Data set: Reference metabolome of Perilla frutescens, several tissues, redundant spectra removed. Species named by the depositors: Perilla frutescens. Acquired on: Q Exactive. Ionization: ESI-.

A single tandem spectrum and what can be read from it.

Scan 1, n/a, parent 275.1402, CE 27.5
136.077 (100) [C8H10NO-] 138.056 (29) [C7H8NO2-] 121.053 (12) [C7H7NO-•] 122.061 (7) [C7H8NO-] 257.130 (7) [C15H17N2O2- loss of H2O] 59.014 (4) [C2H3O2-] 120.045 (4) [C7H6NO-]
Composition C15H19N2O3-; not identified further. Confidence 0.94.
